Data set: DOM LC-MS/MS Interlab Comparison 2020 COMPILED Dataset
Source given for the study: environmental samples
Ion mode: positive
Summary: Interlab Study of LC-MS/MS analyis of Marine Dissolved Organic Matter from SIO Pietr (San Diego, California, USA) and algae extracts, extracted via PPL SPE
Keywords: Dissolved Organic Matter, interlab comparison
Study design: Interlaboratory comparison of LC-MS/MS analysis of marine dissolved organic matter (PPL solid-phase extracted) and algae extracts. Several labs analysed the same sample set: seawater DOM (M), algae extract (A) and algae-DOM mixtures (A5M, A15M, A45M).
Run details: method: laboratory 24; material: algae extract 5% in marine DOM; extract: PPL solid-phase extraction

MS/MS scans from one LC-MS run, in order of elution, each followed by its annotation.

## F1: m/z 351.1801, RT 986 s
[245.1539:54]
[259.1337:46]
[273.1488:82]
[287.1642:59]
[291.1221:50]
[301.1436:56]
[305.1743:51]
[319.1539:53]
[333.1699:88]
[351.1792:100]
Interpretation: Ion C19H27O6+, likely [M+H]+ of C19H26O6; structure open. Confidence 0.88.
Assigned peaks: 351.1792 C19H27O6+ (precursor) | 333.1699 C19H25O5+ loss of H2O | 319.1539 C18H23O5+ loss of CH4O | 305.1743 C18H25O4+ loss of CH2O2 | 301.1436 C18H21O4+ loss of CH6O2 | 291.1221 C16H19O5+ loss of C3H8O | 287.1642 C18H23O3+ loss of CH2O2 + H2O | 273.1488 C17H21O3+ loss of C2H6O3 | 259.1337 C16H19O3+ loss of C3H8O3 | 245.1539 C16H21O2+

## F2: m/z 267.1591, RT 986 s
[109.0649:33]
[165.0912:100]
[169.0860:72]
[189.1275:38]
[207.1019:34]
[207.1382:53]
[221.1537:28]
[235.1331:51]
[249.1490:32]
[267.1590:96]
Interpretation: Ion formula C15H23O4+; adduct and structure open. Confidence 1.00.
Assigned peaks: 267.1590 C15H23O4+ (precursor) | 249.1490 C15H21O3+ loss of H2O | 235.1331 C14H19O3+ loss of CH4O | 221.1537 C14H21O2+ loss of CH2O2 | 207.1382 C13H19O2+ loss of C2H4O2 | 207.1019 C12H15O3+ loss of C3H8O | 189.1275 C13H17O+ loss of C2H6O3 | 169.0860 C9H13O3+ loss of C6H10O | 165.0912 C10H13O2+ | 109.0649 C7H9O+

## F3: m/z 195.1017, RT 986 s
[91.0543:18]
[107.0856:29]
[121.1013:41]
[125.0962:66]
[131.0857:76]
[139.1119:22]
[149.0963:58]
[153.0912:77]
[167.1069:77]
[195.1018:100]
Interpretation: Ion formula C11H15O3+; adduct and structure open. Confidence 1.00.
Assigned peaks: 195.1018 C11H15O3+ (precursor) | 167.1069 C10H15O2+ loss of CO | 153.0912 C9H13O2+ loss of C2H2O | 149.0963 C10H13O+ loss of CH2O2 | 139.1119 C9H15O+ loss of C2O2 | 131.0857 C10H11+ loss of CH2O2 + H2O | 125.0962 C8H13O+ loss of C3H2O2 | 121.1013 C9H13+ loss of C2H2O3 | 107.0856 C8H11+ loss of C3H4O3 | 91.0543 C7H7+

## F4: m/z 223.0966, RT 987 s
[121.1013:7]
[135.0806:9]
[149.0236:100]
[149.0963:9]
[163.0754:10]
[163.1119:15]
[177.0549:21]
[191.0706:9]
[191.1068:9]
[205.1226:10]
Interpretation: Ion formula C12H15O4+; adduct and structure open. Confidence 1.00.
Assigned peaks: 191.0706 C11H11O3+ loss of CH4O | 177.0549 C10H9O3+ loss of C2H6O | 163.0754 C10H11O2+ loss of C2H4O2 | 149.0963 C10H13O+ loss of C2H2O3 | 149.0236 C8H5O3+ loss of C4H10O | 135.0806 C9H11O+ loss of C3H4O3 | 121.1013 C9H13+

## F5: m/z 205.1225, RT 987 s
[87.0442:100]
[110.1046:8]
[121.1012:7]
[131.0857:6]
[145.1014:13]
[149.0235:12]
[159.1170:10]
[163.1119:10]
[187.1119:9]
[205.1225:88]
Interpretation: Ion formula C13H17O2+; adduct and structure open. Confidence 0.99.
Assigned peaks: 205.1225 C13H17O2+ (precursor) | 187.1119 C13H15O+ loss of H2O | 163.1119 C11H15O+ loss of C2H2O | 159.1170 C12H15+ loss of CH2O2 | 145.1014 C11H13+ loss of C2H4O2 | 131.0857 C10H11+ loss of C3H6O2 | 121.1012 C9H13+ loss of C4H4O2 | 87.0442 C4H7O2+

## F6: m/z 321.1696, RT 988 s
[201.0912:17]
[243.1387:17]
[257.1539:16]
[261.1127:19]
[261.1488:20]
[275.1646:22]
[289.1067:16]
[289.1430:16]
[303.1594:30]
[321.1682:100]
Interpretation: Best ion formula, uncertain: C18H25O5+. Confidence 0.80.
Assigned peaks: 321.1682 C18H25O5+ (precursor) | 303.1594 C18H23O4+ loss of H2O | 289.1430 C17H21O4+ loss of CH4O | 275.1646 C17H23O3+ loss of CH2O2 | 261.1488 C16H21O3+ loss of C2H4O2 | 261.1127 C15H17O4+ loss of C3H8O | 257.1539 C17H21O2+ loss of CH2O2 + H2O | 243.1387 C16H19O2+ loss of C2H6O3 | 201.0912 C13H13O2+

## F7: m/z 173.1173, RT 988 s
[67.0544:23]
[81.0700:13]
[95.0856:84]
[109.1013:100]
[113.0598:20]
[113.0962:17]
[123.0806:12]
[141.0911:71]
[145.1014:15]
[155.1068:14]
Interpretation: Ion formula C9H17O3+; adduct and structure open. Confidence 1.00.
Assigned peaks: 155.1068 C9H15O2+ loss of H2O | 141.0911 C8H13O2+ loss of CH4O | 123.0806 C8H11O+ loss of CH6O2 | 113.0962 C7H13O+ loss of C2H4O2 | 113.0598 C6H9O2+ loss of C3H8O | 109.1013 C8H13+ loss of CH2O2 + H2O | 95.0856 C7H11+ loss of C2H6O3 | 81.0700 C6H9+ loss of C3H8O3 | 67.0544 C5H7+

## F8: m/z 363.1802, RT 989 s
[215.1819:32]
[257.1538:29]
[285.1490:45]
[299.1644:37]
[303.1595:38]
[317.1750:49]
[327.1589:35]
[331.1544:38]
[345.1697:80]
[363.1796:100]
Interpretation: Ion C20H27O6+, likely [M+H]+ of C20H26O6; structure open. Confidence 0.83.
Assigned peaks: 363.1796 C20H27O6+ (precursor) | 345.1697 C20H25O5+ loss of H2O | 331.1544 C19H23O5+ loss of CH4O | 327.1589 C20H23O4+ loss of 2 H2O | 317.1750 C19H25O4+ loss of CH2O2 | 303.1595 C18H23O4+ loss of C2H4O2 | 299.1644 C19H23O3+ loss of CH2O2 + H2O | 285.1490 C18H21O3+ loss of C2H6O3 | 257.1538 C17H21O2+

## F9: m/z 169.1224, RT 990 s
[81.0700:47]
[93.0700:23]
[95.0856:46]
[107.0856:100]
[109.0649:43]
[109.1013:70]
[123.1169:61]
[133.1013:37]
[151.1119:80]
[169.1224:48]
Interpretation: Ion formula C10H17O2+; adduct and structure open. Confidence 1.00.
Assigned peaks: 169.1224 C10H17O2+ (precursor) | 151.1119 C10H15O+ loss of H2O | 133.1013 C10H13+ loss of 2 H2O | 123.1169 C9H15+ loss of CH2O2 | 109.1013 C8H13+ loss of C2H4O2 | 109.0649 C7H9O+ loss of C3H8O | 107.0856 C8H11+ loss of C2H6O2 | 95.0856 C7H11+ loss of C3H6O2 | 93.0700 C7H9+ loss of C3H8O2 | 81.0700 C6H9+ loss of C4H8O2

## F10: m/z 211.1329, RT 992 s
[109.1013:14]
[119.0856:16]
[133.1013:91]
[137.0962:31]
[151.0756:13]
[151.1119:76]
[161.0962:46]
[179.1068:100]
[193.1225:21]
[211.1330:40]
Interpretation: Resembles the [M+H]+ spectrum of Methyl jasmonate (CCC=CCC1C(=O)CCC1CC(=O)OC, m/z 225.1485); the precursor differs by -CH2. Ion C12H19O3+, neutral C12H18O3. Reads as one CH2 fewer (demethylated form or lower homolog). The formula is firmer than the structure.
Assigned peaks: 211.1330 C12H19O3+ (precursor) | 193.1225 C12H17O2+ loss of H2O | 179.1068 C11H15O2+ loss of CH4O | 161.0962 C11H13O+ loss of CH6O2 | 151.1119 C10H15O+ loss of C2H4O2 | 151.0756 C9H11O2+ loss of C3H8O | 137.0962 C9H13O+ loss of C3H6O2 | 133.1013 C10H13+ loss of C2H6O3 | 119.0856 C9H11+ loss of C3H8O3 | 109.1013 C8H13+

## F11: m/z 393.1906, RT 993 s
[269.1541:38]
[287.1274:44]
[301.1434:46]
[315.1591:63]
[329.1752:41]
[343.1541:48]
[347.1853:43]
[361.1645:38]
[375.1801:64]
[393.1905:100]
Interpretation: Ion C21H29O7+, likely [M+H]+ of C21H28O7; structure open. Confidence 0.86.
Assigned peaks: 393.1905 C21H29O7+ (precursor) | 375.1801 C21H27O6+ loss of H2O | 361.1645 C20H25O6+ loss of CH4O | 347.1853 C20H27O5+ loss of CH2O2 | 343.1541 C20H23O5+ loss of CH6O2 | 329.1752 C20H25O4+ loss of CH2O2 + H2O | 315.1591 C19H23O4+ loss of C2H6O3 | 301.1434 C18H21O4+ loss of C3H8O3 | 287.1274 C17H19O4+ | 269.1541 C18H21O2+

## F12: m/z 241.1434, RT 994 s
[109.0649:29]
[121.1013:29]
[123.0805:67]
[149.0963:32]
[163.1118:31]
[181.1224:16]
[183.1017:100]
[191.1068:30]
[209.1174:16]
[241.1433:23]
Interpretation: Ion formula C13H21O4+; adduct and structure open. Confidence 1.00.
Assigned peaks: 241.1433 C13H21O4+ (precursor) | 209.1174 C12H17O3+ loss of CH4O | 191.1068 C12H15O2+ loss of CH6O2 | 183.1017 C10H15O3+ loss of C3H6O | 181.1224 C11H17O2+ loss of C2H4O2 | 163.1118 C11H15O+ loss of C2H6O3 | 149.0963 C10H13O+ loss of C3H8O3 | 123.0805 C8H11O+ | 121.1013 C9H13+ | 109.0649 C7H9O+

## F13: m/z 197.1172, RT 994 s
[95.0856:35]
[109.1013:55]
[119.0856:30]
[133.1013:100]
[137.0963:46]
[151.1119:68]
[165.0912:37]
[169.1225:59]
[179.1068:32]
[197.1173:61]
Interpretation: Ion formula C11H17O3+; adduct and structure open. Confidence 1.00.
Assigned peaks: 197.1173 C11H17O3+ (precursor) | 179.1068 C11H15O2+ loss of H2O | 169.1225 C10H17O2+ loss of CO | 165.0912 C10H13O2+ loss of CH4O | 151.1119 C10H15O+ loss of CH2O2 | 137.0963 C9H13O+ loss of C2H4O2 | 133.1013 C10H13+ loss of CH2O2 + H2O | 119.0856 C9H11+ loss of C2H6O3 | 109.1013 C8H13+ loss of C3H4O3 | 95.0856 C7H11+

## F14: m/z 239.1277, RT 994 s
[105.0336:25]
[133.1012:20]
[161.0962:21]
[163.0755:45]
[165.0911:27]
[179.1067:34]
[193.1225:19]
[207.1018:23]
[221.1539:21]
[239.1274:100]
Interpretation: Ion formula C13H19O4+; adduct and structure open. Possibly formed in the source. Confidence 1.00.
Assigned peaks: 239.1274 C13H19O4+ (precursor) | 207.1018 C12H15O3+ loss of CH4O | 193.1225 C12H17O2+ loss of CH2O2 | 179.1067 C11H15O2+ loss of C2H4O2 | 165.0911 C10H13O2+ loss of C3H6O2 | 163.0755 C10H11O2+ loss of C3H8O2 | 161.0962 C11H13O+ loss of C2H6O3 | 133.1012 C10H13+ | 105.0336 C7H5O+

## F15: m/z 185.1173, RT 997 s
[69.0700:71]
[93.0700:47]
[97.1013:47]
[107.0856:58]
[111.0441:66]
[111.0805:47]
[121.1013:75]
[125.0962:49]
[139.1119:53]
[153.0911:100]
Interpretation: Ion formula C10H17O3+; adduct and structure open. Confidence 1.00.
Assigned peaks: 153.0911 C9H13O2+ loss of CH4O | 139.1119 C9H15O+ loss of CH2O2 | 125.0962 C8H13O+ loss of C2H4O2 | 121.1013 C9H13+ loss of CH2O2 + H2O | 111.0805 C7H11O+ loss of C3H6O2 | 111.0441 C6H7O2+ loss of C4H10O | 107.0856 C8H11+ loss of C2H6O3 | 97.1013 C7H13+ loss of C3H4O3 | 93.0700 C7H9+ loss of C3H8O3 | 69.0700 C5H9+

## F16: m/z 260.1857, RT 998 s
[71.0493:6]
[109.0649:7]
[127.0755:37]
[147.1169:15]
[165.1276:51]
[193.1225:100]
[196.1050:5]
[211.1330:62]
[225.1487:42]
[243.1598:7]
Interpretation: Ion formula C13H26NO4+; adduct and structure open. Confidence 1.00.
Assigned peaks: 243.1598 C13H23O4+ loss of NH3 | 225.1487 C13H21O3+ loss of H2O + NH3 | 211.1330 C12H19O3+ loss of CH7NO | 193.1225 C12H17O2+ loss of CH9NO2 | 165.1276 C11H17O+ loss of C2H9NO3 | 147.1169 C11H15+ | 127.0755 C7H11O2+ | 109.0649 C7H9O+ | 71.0493 C4H7O+

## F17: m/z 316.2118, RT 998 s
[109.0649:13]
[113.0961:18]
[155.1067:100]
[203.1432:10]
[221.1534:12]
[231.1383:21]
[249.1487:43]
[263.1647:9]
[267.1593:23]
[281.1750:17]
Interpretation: Ion formula C16H30NO5+; adduct and structure open. Confidence 1.00.
Assigned peaks: 281.1750 C16H25O4+ loss of H2O + NH3 | 267.1593 C15H23O4+ loss of CH7NO | 263.1647 C16H23O3+ loss of 2 H2O + NH3 | 249.1487 C15H21O3+ loss of CH9NO2 | 231.1383 C15H19O2+ loss of CH11NO3 | 221.1534 C14H21O2+ loss of C2H9NO3 | 203.1432 C14H19O+ | 155.1067 C9H15O2+ | 113.0961 C7H13O+ | 109.0649 C7H9O+

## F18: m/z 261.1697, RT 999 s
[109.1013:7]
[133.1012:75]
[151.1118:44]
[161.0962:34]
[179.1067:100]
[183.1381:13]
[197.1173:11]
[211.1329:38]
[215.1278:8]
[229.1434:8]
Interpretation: Ion C13H25O5+, likely [M+H]+ of C13H24O5; structure open. Confidence 1.00.
Assigned peaks: 229.1434 C12H21O4+ loss of CH4O | 215.1278 C11H19O4+ loss of C2H6O | 211.1329 C12H19O3+ loss of CH6O2 | 197.1173 C11H17O3+ loss of C2H8O2 | 183.1381 C11H19O2+ loss of C2H6O3 | 179.1067 C11H15O2+ loss of C2H10O3 | 161.0962 C11H13O+ | 151.1118 C10H15O+ | 133.1012 C10H13+ | 109.1013 C8H13+

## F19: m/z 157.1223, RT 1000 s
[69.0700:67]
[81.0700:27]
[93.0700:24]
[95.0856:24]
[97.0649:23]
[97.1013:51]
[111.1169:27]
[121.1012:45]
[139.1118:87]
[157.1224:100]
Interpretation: Ion C9H17O2+, likely [M+H]+ of C9H16O2; structure open. Confidence 0.93.
Possible structures for C9H16O2 [M+H]+ (probability): Hept-trans-2-en-1-yl acetate, CCCCC=CCOC(C)=O 0.03 | hex-2-en-1-yl propanoate, CCCC=CCOC(=O)CC 0.03 | Delta-nonalactone, CCCCC1CCCC(=O)O1 0.03 | Allyl hexanoate, C=CCOC(=O)CCCCC 0.03 | not listed 0.88
Assigned peaks: 157.1224 C9H17O2+ (precursor) | 139.1118 C9H15O+ loss of H2O | 121.1012 C9H13+ loss of 2 H2O | 111.1169 C8H15+ loss of CH2O2 | 97.1013 C7H13+ loss of C2H4O2 | 97.0649 C6H9O+ loss of C3H8O | 95.0856 C7H11+ loss of C2H6O2 | 93.0700 C7H9+ loss of C2H8O2 | 81.0700 C6H9+ loss of C3H8O2 | 69.0700 C5H9+ loss of C4H8O2

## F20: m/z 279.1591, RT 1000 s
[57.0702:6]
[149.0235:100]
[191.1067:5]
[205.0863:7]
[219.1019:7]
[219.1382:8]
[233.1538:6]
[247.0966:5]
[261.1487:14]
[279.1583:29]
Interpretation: Ion formula C16H23O4+; adduct and structure open. Confidence 1.00.
Assigned peaks: 279.1583 C16H23O4+ (precursor) | 261.1487 C16H21O3+ loss of H2O | 233.1538 C15H21O2+ loss of CH2O2 | 219.1382 C14H19O2+ loss of C2H4O2 | 219.1019 C13H15O3+ loss of C3H8O | 205.0863 C12H13O3+ loss of C4H10O | 191.1067 C12H15O2+ loss of C4H8O2 | 149.0235 C8H5O3+ | 57.0702 C4H9+

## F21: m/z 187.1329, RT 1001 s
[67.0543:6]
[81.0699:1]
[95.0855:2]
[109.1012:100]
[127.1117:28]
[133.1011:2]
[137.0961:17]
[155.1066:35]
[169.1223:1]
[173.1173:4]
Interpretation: Ion formula C10H19O3+; adduct and structure open. Confidence 1.00.
Assigned peaks: 173.1173 C9H17O3+ loss of CH2 | 155.1066 C9H15O2+ loss of CH4O | 137.0961 C9H13O+ loss of CH6O2 | 127.1117 C8H15O+ loss of C2H4O2 | 109.1012 C8H13+ loss of C2H6O3 | 67.0543 C5H7+

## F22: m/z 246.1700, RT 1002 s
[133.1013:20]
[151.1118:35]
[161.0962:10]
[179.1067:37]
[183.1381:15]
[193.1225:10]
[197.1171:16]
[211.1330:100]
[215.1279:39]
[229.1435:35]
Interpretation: Ion formula C12H24NO4+; adduct and structure open. Confidence 1.00.
Assigned peaks: 229.1435 C12H21O4+ loss of NH3 | 215.1279 C11H19O4+ loss of CH5N | 211.1330 C12H19O3+ loss of H2O + NH3 | 197.1171 C11H17O3+ loss of CH7NO | 193.1225 C12H17O2+ loss of 2 H2O + NH3 | 183.1381 C11H19O2+ loss of CH5NO2 | 179.1067 C11H15O2+ loss of CH9NO2 | 161.0962 C11H13O+ loss of CH11NO3 | 151.1118 C10H15O+ loss of C2H9NO3 | 133.1013 C10H13+

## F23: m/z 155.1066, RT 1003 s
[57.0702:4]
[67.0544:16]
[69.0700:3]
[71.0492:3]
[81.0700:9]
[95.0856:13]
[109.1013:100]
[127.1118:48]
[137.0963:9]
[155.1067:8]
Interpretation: Ion formula C9H15O2+; adduct and structure open. Confidence 1.00.
Assigned peaks: 155.1067 C9H15O2+ (precursor) | 137.0963 C9H13O+ loss of H2O | 127.1118 C8H15O+ loss of CO | 109.1013 C8H13+ loss of CH2O2 | 95.0856 C7H11+ loss of C2H4O2 | 81.0700 C6H9+ loss of C3H6O2 | 67.0544 C5H7+ loss of C4H8O2

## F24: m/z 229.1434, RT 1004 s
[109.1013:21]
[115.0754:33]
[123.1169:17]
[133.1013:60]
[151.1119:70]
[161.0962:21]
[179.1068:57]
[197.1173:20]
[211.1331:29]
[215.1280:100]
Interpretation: Ion formula C12H21O4+; adduct and structure open. Confidence 1.00.
Assigned peaks: 215.1280 C11H19O4+ loss of CH2 | 211.1331 C12H19O3+ loss of H2O | 197.1173 C11H17O3+ loss of CH4O | 179.1068 C11H15O2+ loss of CH6O2 | 161.0962 C11H13O+ loss of CH8O3 | 151.1119 C10H15O+ loss of C2H6O3 | 133.1013 C10H13+ loss of C2H8O4 | 123.1169 C9H15+ | 115.0754 C6H11O2+ | 109.1013 C8H13+

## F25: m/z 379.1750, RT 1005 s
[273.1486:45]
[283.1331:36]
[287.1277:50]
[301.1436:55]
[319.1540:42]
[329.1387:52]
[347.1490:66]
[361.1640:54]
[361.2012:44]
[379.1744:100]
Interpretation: Ion C20H27O7+, likely [M+H]+ of C20H26O7; structure open. Confidence 0.86.
Assigned peaks: 379.1744 C20H27O7+ (precursor) | 361.1640 C20H25O6+ loss of H2O | 347.1490 C19H23O6+ loss of CH4O | 329.1387 C19H21O5+ loss of CH6O2 | 319.1540 C18H23O5+ loss of C2H4O2 | 301.1436 C18H21O4+ loss of C2H6O3 | 287.1277 C17H19O4+ loss of C3H8O3 | 283.1331 C18H19O3+ loss of C2H8O4 | 273.1486 C17H21O3+

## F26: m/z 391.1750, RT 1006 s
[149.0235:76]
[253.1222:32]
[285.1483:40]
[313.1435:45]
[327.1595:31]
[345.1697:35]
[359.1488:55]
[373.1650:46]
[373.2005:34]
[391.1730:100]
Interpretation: No annotation.

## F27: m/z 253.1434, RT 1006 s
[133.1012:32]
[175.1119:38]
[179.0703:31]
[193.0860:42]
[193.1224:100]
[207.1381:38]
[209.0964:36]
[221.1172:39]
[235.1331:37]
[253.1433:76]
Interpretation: Ion C14H21O4+, likely [M+H]+ of C14H20O4; structure open. Confidence 0.85.
Assigned peaks: 253.1433 C14H21O4+ (precursor) | 235.1331 C14H19O3+ loss of H2O | 221.1172 C13H17O3+ loss of CH4O | 207.1381 C13H19O2+ loss of CH2O2 | 193.1224 C12H17O2+ loss of C2H4O2 | 193.0860 C11H13O3+ loss of C3H8O | 179.0703 C10H11O3+ loss of C4H10O | 175.1119 C12H15O+ loss of C2H6O3 | 133.1012 C10H13+

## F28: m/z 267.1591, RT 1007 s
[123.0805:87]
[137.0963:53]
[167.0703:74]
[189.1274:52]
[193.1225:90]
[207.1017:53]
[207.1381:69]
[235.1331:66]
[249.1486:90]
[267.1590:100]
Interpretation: Ion formula C15H23O4+; adduct and structure open. Confidence 0.99.
Assigned peaks: 267.1590 C15H23O4+ (precursor) | 249.1486 C15H21O3+ loss of H2O | 235.1331 C14H19O3+ loss of CH4O | 207.1381 C13H19O2+ loss of C2H4O2 | 207.1017 C12H15O3+ loss of C3H8O | 193.1225 C12H17O2+ loss of C3H6O2 | 189.1274 C13H17O+ loss of C2H6O3 | 167.0703 C9H11O3+ | 137.0963 C9H13O+ | 123.0805 C8H11O+

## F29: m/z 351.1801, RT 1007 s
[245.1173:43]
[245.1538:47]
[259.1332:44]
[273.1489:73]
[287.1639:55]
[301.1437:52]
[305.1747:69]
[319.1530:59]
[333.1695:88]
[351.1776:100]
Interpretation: Unassigned.

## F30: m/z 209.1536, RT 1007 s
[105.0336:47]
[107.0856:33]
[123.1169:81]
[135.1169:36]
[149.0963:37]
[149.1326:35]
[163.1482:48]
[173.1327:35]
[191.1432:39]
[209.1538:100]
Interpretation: Ion formula C13H21O2+; adduct and structure open. Confidence 1.00.
Assigned peaks: 209.1538 C13H21O2+ (precursor) | 191.1432 C13H19O+ loss of H2O | 173.1327 C13H17+ loss of 2 H2O | 163.1482 C12H19+ loss of CH2O2 | 149.1326 C11H17+ loss of C2H4O2 | 149.0963 C10H13O+ loss of C3H8O | 135.1169 C10H15+ loss of C3H6O2 | 123.1169 C9H15+ loss of C4H6O2 | 107.0856 C8H11+ | 105.0336 C7H5O+

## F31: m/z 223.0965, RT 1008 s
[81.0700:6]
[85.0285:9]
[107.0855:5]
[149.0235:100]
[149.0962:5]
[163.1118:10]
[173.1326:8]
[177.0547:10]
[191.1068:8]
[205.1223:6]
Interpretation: Ion formula C12H15O4+; adduct and structure open. Confidence 1.00.
Assigned peaks: 177.0547 C10H9O3+ loss of C2H6O | 149.0962 C10H13O+ loss of C2H2O3 | 149.0235 C8H5O3+ loss of C4H10O | 107.0855 C8H11+ | 85.0285 C4H5O2+ | 81.0700 C6H9+

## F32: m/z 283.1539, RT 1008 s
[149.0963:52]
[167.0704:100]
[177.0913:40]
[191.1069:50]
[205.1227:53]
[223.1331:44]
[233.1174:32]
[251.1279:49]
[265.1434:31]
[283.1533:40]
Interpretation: Ion C15H23O5+, likely [M+H]+ of C15H22O5; structure open. Confidence 0.92.
Assigned peaks: 283.1533 C15H23O5+ (precursor) | 265.1434 C15H21O4+ loss of H2O | 251.1279 C14H19O4+ loss of CH4O | 233.1174 C14H17O3+ loss of CH6O2 | 223.1331 C13H19O3+ loss of C2H4O2 | 205.1227 C13H17O2+ loss of C2H6O3 | 191.1069 C12H15O2+ loss of C3H8O3 | 177.0913 C11H13O2+ | 167.0704 C9H11O3+ | 149.0963 C10H13O+

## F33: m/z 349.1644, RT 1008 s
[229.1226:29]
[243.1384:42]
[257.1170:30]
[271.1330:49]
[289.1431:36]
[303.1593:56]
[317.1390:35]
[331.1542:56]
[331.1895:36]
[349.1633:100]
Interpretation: Ion formula C19H25O6+; adduct and structure open. Confidence 1.00.
Assigned peaks: 349.1633 C19H25O6+ (precursor) | 331.1542 C19H23O5+ loss of H2O | 317.1390 C18H21O5+ loss of CH4O | 303.1593 C18H23O4+ loss of CH2O2 | 289.1431 C17H21O4+ loss of C2H4O2 | 271.1330 C17H19O3+ loss of C2H6O3 | 257.1170 C16H17O3+ loss of C3H8O3 | 243.1384 C16H19O2+ | 229.1226 C15H17O2+

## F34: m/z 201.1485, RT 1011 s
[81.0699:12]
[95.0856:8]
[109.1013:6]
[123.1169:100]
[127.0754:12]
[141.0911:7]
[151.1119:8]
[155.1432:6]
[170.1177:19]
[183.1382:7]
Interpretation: Ion formula C11H21O3+; adduct and structure open. Confidence 1.00.
Assigned peaks: 183.1382 C11H19O2+ loss of H2O | 155.1432 C10H19O+ loss of CH2O2 | 151.1119 C10H15O+ loss of CH6O2 | 141.0911 C8H13O2+ loss of C3H8O | 127.0754 C7H11O2+ loss of C4H10O | 123.1169 C9H15+ loss of C2H6O3 | 109.1013 C8H13+ loss of C3H8O3 | 95.0856 C7H11+ | 81.0699 C6H9+

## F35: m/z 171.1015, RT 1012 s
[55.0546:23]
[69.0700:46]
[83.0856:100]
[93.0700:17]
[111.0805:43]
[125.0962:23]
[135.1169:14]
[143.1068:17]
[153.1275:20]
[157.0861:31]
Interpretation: Ion formula C9H15O3+; adduct and structure open. Confidence 1.00.
Assigned peaks: 157.0861 C8H13O3+ loss of CH2 | 143.1068 C8H15O2+ loss of CO | 125.0962 C8H13O+ loss of CH2O2 | 111.0805 C7H11O+ loss of C2H4O2 | 93.0700 C7H9+ loss of C2H6O3 | 83.0856 C6H11+ loss of C3H4O3 | 69.0700 C5H9+ | 55.0546 C4H7+

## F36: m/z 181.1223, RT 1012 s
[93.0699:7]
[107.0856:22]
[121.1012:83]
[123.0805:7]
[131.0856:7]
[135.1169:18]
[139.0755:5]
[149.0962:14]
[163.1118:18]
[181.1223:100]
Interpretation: Ion formula C11H17O2+; adduct and structure open. Confidence 1.00.
Assigned peaks: 181.1223 C11H17O2+ (precursor) | 163.1118 C11H15O+ loss of H2O | 149.0962 C10H13O+ loss of CH4O | 139.0755 C8H11O2+ loss of C3H6 | 135.1169 C10H15+ loss of CH2O2 | 131.0856 C10H11+ loss of CH6O2 | 123.0805 C8H11O+ loss of C3H6O | 121.1012 C9H13+ loss of C2H4O2 | 107.0856 C8H11+ loss of C3H6O2 | 93.0699 C7H9+ loss of C4H8O2

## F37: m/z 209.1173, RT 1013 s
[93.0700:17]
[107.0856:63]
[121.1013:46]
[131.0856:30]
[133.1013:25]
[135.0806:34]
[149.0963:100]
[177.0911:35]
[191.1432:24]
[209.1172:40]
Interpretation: Ion formula C12H17O3+; adduct and structure open. Confidence 1.00.
Assigned peaks: 209.1172 C12H17O3+ (precursor) | 177.0911 C11H13O2+ loss of CH4O | 149.0963 C10H13O+ loss of C2H4O2 | 135.0806 C9H11O+ loss of C3H6O2 | 133.1013 C10H13+ loss of C2H4O3 | 131.0856 C10H11+ loss of C2H6O3 | 121.1013 C9H13+ loss of C3H4O3 | 107.0856 C8H11+ | 93.0700 C7H9+

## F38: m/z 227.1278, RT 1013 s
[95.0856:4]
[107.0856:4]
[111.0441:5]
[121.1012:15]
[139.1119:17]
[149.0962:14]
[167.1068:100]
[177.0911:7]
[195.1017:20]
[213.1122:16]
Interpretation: Ion formula C12H19O4+; adduct and structure open. Confidence 1.00.
Assigned peaks: 213.1122 C11H17O4+ loss of CH2 | 195.1017 C11H15O3+ loss of CH4O | 177.0911 C11H13O2+ loss of CH6O2 | 167.1068 C10H15O2+ loss of C2H4O2 | 149.0962 C10H13O+ loss of C2H6O3 | 139.1119 C9H15O+ loss of C3H4O3 | 121.1012 C9H13+ | 111.0441 C6H7O2+ | 107.0856 C8H11+
